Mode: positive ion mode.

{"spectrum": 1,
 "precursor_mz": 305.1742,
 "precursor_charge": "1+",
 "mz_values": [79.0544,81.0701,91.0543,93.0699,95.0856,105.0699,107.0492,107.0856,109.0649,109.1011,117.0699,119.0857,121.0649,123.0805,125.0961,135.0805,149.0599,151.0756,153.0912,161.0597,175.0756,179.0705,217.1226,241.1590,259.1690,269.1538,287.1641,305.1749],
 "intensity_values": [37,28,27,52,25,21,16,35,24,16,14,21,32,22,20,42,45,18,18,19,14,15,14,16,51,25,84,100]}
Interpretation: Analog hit: 12,15-dihydroxy-7-methyl-8-oxabicyclo[11.3.0]hexadeca-2,10-dien-9-one | CC1CCCC=CC2CC(O)CC2C(O)C=CC(=O)O1 | [M+H-H2O]+ | delta +42.0106 | +C2H2O. Ion formula C18H25O4+. Treat the relationship as a lead only. It comes off at 548 s.
Peak assignments: m/z 305.1749 precursor; m/z 287.1641 C18H23O3+; m/z 269.1538 C18H21O2+; m/z 259.1690 C17H23O2+; m/z 241.1590 C17H21O+; m/z 175.0756 C11H11O2+; m/z 151.0756 C9H11O2+; m/z 149.0599 C9H9O2+; m/z 135.0805 C9H11O+; m/z 125.0961 C8H13O+; m/z 123.0805 C8H11O+; m/z 121.0649 C8H9O+; m/z 119.0857 C9H11+; m/z 117.0699 C9H9+; m/z 109.1011 C8H13+; m/z 109.0649 C7H9O+; m/z 107.0856 C8H11+; m/z 107.0492 C7H7O+; m/z 105.0699 C8H9+; m/z 95.0856 C7H11+; m/z 93.0699 C7H9+; m/z 91.0543 C7H7+; m/z 81.0701 C6H9+; m/z 79.0544 C6H7+

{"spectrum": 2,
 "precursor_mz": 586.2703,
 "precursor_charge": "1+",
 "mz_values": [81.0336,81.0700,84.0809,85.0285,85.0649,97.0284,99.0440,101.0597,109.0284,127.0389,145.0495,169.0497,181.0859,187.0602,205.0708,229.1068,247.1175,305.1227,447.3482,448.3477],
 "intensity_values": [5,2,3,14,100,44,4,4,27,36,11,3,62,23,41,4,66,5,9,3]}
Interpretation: Likely formula C24H40O15 ([M+NH4]+, ion C24H44NO15+). It comes off at 526 s.
Peak assignments: m/z 305.1227 C13H21O8+; m/z 247.1175 C11H19O6+; m/z 229.1068 C11H17O5+; m/z 205.0708 C8H13O6+; m/z 187.0602 C8H11O5+; m/z 181.0859 C10H13O3+; m/z 145.0495 C6H9O4+; m/z 127.0389 C6H7O3+; m/z 109.0284 C6H5O2+; m/z 101.0597 C5H9O2+; m/z 97.0284 C5H5O2+; m/z 85.0649 C5H9O+; m/z 85.0285 C4H5O2+; m/z 81.0336 C5H5O+

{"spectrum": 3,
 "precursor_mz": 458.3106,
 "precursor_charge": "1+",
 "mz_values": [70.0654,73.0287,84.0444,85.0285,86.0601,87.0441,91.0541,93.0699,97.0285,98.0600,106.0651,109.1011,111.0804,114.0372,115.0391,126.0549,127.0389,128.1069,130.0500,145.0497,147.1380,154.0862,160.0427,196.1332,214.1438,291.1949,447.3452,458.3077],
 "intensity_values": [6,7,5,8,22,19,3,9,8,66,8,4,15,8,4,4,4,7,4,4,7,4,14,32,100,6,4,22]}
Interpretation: Tentative composition C24H44NO7+. It comes off at 535 s.
Peak assignments: m/z 458.3077 precursor; m/z 214.1438 C11H20NO3+; m/z 196.1332 C11H18NO2+; m/z 147.1380 C8H19O2+; m/z 128.1069 C7H14NO+; m/z 126.0549 C6H8NO2+; m/z 115.0391 C5H7O3+; m/z 111.0804 C7H11O+; m/z 106.0651 C7H8N+; m/z 98.0600 C5H8NO+; m/z 97.0285 C5H5O2+; m/z 93.0699 C7H9+; m/z 87.0441 C4H7O2+; m/z 86.0601 C4H8NO+; m/z 85.0285 C4H5O2+; m/z 84.0444 C4H6NO+; m/z 73.0287 C3H5O2+; m/z 70.0654 C4H8N+

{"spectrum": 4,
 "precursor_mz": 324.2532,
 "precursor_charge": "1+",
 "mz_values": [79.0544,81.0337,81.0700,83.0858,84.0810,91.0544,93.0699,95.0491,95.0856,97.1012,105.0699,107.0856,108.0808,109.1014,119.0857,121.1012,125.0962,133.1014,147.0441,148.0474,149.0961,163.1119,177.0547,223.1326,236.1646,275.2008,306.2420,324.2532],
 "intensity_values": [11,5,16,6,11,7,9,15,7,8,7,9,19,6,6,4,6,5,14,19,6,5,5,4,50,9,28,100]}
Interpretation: The ion is C19H34NO3+. It comes off at 538 s.
Peak assignments: m/z 324.2532 precursor; m/z 306.2420 C19H32NO2+; m/z 275.2008 C18H27O2+; m/z 236.1646 C14H22NO2+; m/z 223.1326 C13H19O3+; m/z 163.1119 C11H15O+; m/z 149.0961 C10H13O+; m/z 147.0441 C9H7O2+; m/z 133.1014 C10H13+; m/z 125.0962 C8H13O+; m/z 121.1012 C9H13+; m/z 119.0857 C9H11+; m/z 109.1014 C8H13+; m/z 108.0808 C7H10N+; m/z 107.0856 C8H11+; m/z 105.0699 C8H9+; m/z 97.1012 C7H13+; m/z 95.0856 C7H11+; m/z 95.0491 C6H7O+; m/z 93.0699 C7H9+; m/z 91.0544 C7H7+; m/z 84.0810 C5H10N+; m/z 83.0858 C6H11+; m/z 81.0700 C6H9+; m/z 81.0337 C5H5O+; m/z 79.0544 C6H7+

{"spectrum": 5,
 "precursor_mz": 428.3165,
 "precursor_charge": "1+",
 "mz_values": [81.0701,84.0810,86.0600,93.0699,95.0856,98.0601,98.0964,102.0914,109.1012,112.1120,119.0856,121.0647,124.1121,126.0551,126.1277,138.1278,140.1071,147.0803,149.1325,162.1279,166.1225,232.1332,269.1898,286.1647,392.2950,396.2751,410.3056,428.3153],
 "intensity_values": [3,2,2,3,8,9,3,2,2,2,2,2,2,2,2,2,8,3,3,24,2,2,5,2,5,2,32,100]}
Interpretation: Tentative composition C27H42NO3+. It comes off at 543 s.
Peak assignments: m/z 428.3153 precursor; m/z 410.3056 C27H40NO2+; m/z 392.2950 C27H38NO+; m/z 269.1898 C19H25O+; m/z 232.1332 C14H18NO2+; m/z 166.1225 C10H16NO+; m/z 162.1279 C11H16N+; m/z 149.1325 C11H17+; m/z 147.0803 C10H11O+; m/z 140.1071 C8H14NO+; m/z 138.1278 C9H16N+; m/z 126.1277 C8H16N+; m/z 126.0551 C6H8NO2+; m/z 124.1121 C8H14N+; m/z 121.0647 C8H9O+; m/z 119.0856 C9H11+; m/z 112.1120 C7H14N+; m/z 109.1012 C8H13+; m/z 102.0914 C5H12NO+; m/z 98.0964 C6H12N+; m/z 98.0601 C5H8NO+; m/z 95.0856 C7H11+; m/z 93.0699 C7H9+; m/z 86.0600 C4H8NO+; m/z 84.0810 C5H10N+; m/z 81.0701 C6H9+

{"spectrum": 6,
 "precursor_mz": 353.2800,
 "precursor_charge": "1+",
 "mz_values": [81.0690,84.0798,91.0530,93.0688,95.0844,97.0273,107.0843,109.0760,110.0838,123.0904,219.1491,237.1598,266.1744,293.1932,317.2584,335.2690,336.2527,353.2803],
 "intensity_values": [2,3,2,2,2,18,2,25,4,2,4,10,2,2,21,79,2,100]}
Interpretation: The ion is C20H37N2O3+. It comes off at 534 s.
Peak assignments: m/z 353.2803 precursor; m/z 335.2690 C20H35N2O2+; m/z 317.2584 C20H33N2O+; m/z 237.1598 C13H21N2O2+; m/z 109.0760 C6H9N2+

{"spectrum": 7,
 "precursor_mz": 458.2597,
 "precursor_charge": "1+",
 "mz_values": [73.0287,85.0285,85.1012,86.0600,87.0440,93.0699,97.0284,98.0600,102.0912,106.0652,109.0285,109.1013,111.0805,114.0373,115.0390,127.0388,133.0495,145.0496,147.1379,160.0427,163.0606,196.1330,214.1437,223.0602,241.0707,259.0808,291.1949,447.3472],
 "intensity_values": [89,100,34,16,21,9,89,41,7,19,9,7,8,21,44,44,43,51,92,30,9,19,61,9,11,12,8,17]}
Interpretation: The ion is C19H40NO11+. It comes off at 532 s.
Peak assignments: m/z 291.1949 C18H27O3+; m/z 241.0707 C11H13O6+; m/z 223.0602 C11H11O5+; m/z 214.1437 C11H20NO3+; m/z 196.1330 C11H18NO2+; m/z 163.0606 C6H11O5+; m/z 147.1379 C8H19O2+; m/z 145.0496 C6H9O4+; m/z 133.0495 C5H9O4+; m/z 127.0388 C6H7O3+; m/z 115.0390 C5H7O3+; m/z 111.0805 C7H11O+; m/z 109.1013 C8H13+; m/z 109.0285 C6H5O2+; m/z 97.0284 C5H5O2+; m/z 93.0699 C7H9+; m/z 87.0440 C4H7O2+; m/z 85.1012 C6H13+; m/z 85.0285 C4H5O2+; m/z 73.0287 C3H5O2+

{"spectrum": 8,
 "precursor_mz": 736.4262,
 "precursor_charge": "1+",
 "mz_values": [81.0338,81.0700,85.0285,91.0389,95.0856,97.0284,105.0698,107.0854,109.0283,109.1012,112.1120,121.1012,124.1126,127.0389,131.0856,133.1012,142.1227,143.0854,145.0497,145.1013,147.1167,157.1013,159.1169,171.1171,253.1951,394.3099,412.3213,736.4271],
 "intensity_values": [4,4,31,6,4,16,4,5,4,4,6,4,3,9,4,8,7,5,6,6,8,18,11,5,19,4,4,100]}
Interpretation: The ion is C39H62NO12+. Likely class: Steroids and steroid derivatives. It comes off at 502 s.
Peak assignments: m/z 736.4271 precursor; m/z 412.3213 C27H42NO2+; m/z 394.3099 C27H40NO+; m/z 253.1951 C19H25+; m/z 171.1171 C13H15+; m/z 159.1169 C12H15+; m/z 157.1013 C12H13+; m/z 147.1167 C11H15+; m/z 145.1013 C11H13+; m/z 145.0497 C6H9O4+; m/z 143.0854 C11H11+; m/z 142.1227 C8H16NO+; m/z 133.1012 C10H13+; m/z 131.0856 C10H11+; m/z 127.0389 C6H7O3+; m/z 124.1126 C8H14N+; m/z 121.1012 C9H13+; m/z 112.1120 C7H14N+; m/z 109.1012 C8H13+; m/z 109.0283 C6H5O2+; m/z 107.0854 C8H11+; m/z 105.0698 C8H9+; m/z 97.0284 C5H5O2+; m/z 95.0856 C7H11+; m/z 91.0389 C3H7O3+; m/z 85.0285 C4H5O2+; m/z 81.0700 C6H9+; m/z 81.0338 C5H5O+

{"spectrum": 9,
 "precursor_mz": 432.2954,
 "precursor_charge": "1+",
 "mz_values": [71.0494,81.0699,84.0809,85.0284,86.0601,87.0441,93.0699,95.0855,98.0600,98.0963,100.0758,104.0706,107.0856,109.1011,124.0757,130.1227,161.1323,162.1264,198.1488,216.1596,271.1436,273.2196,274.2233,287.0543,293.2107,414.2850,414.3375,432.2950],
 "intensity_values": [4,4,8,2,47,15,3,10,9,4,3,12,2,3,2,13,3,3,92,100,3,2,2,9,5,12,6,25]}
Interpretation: Tentative composition C22H42NO7+. It comes off at 519 s.
Peak assignments: m/z 432.2950 precursor; m/z 414.2850 C22H40NO6+; m/z 216.1596 C11H22NO3+; m/z 198.1488 C11H20NO2+; m/z 130.1227 C7H16NO+; m/z 104.0706 C4H10NO2+; m/z 98.0963 C6H12N+; m/z 98.0600 C5H8NO+; m/z 95.0855 C7H11+; m/z 87.0441 C4H7O2+; m/z 86.0601 C4H8NO+; m/z 84.0809 C5H10N+

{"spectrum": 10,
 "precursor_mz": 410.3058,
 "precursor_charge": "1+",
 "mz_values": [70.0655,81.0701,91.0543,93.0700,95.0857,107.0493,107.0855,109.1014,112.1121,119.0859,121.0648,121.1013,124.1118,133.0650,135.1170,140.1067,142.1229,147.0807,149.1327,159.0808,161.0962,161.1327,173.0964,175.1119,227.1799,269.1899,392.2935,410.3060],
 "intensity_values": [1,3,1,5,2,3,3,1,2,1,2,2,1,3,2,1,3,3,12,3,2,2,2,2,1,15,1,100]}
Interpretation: The ion is best explained as C27H40NO2+. It comes off at 549 s.
Peak assignments: m/z 410.3060 precursor; m/z 392.2935 C27H38NO+; m/z 269.1899 C19H25O+; m/z 227.1799 C17H23+; m/z 175.1119 C12H15O+; m/z 173.0964 C12H13O+; m/z 161.1327 C12H17+; m/z 161.0962 C11H13O+; m/z 159.0808 C11H11O+; m/z 149.1327 C11H17+; m/z 147.0807 C10H11O+; m/z 142.1229 C8H16NO+; m/z 140.1067 C8H14NO+; m/z 135.1170 C10H15+; m/z 133.0650 C9H9O+; m/z 124.1118 C8H14N+; m/z 121.1013 C9H13+; m/z 121.0648 C8H9O+; m/z 119.0859 C9H11+; m/z 112.1121 C7H14N+; m/z 109.1014 C8H13+; m/z 107.0855 C8H11+; m/z 107.0493 C7H7O+; m/z 95.0857 C7H11+; m/z 93.0700 C7H9+; m/z 91.0543 C7H7+; m/z 81.0701 C6H9+; m/z 70.0655 C4H8N+

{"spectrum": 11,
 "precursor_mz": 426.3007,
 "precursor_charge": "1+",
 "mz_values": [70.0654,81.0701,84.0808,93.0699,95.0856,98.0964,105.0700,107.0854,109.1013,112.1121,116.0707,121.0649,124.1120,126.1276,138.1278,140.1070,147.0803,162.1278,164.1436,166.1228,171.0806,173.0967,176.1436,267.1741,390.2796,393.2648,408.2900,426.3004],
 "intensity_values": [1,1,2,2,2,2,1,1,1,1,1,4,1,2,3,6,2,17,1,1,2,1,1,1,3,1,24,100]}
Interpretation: The ion is C27H40NO3+. It comes off at 529 s.
Peak assignments: m/z 426.3004 precursor; m/z 408.2900 C27H38NO2+; m/z 390.2796 C27H36NO+; m/z 267.1741 C19H23O+; m/z 176.1436 C12H18N+; m/z 173.0967 C12H13O+; m/z 171.0806 C12H11O+; m/z 164.1436 C11H18N+; m/z 162.1278 C11H16N+; m/z 147.0803 C10H11O+; m/z 140.1070 C8H14NO+; m/z 138.1278 C9H16N+; m/z 126.1276 C8H16N+; m/z 121.0649 C8H9O+; m/z 107.0854 C8H11+; m/z 98.0964 C6H12N+; m/z 95.0856 C7H11+; m/z 93.0699 C7H9+; m/z 84.0808 C5H10N+; m/z 81.0701 C6H9+; m/z 70.0654 C4H8N+

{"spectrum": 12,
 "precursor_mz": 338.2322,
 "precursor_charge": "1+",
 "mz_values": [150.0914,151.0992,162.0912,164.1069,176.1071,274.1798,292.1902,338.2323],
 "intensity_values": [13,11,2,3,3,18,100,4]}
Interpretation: The ion is C19H32NO4+. It comes off at 525 s.
Peak assignments: m/z 338.2323 precursor; m/z 292.1902 C17H26NO3+; m/z 274.1798 C17H24NO2+; m/z 151.0992 C9H13NO+•; m/z 150.0914 C9H12NO+

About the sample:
Organism: Solanum lycopersicum
Instrument: Q Exactive
Study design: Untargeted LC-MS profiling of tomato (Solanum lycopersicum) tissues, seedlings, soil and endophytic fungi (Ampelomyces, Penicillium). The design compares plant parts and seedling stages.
Run details: material: Seedling; extract: methanol-water (1:1); time: 48h; method: Scherzo column, positive ESI, Q Exactive
Study: Tomato Endophyte Positive Mode
Keywords: Tomato, Endophyte
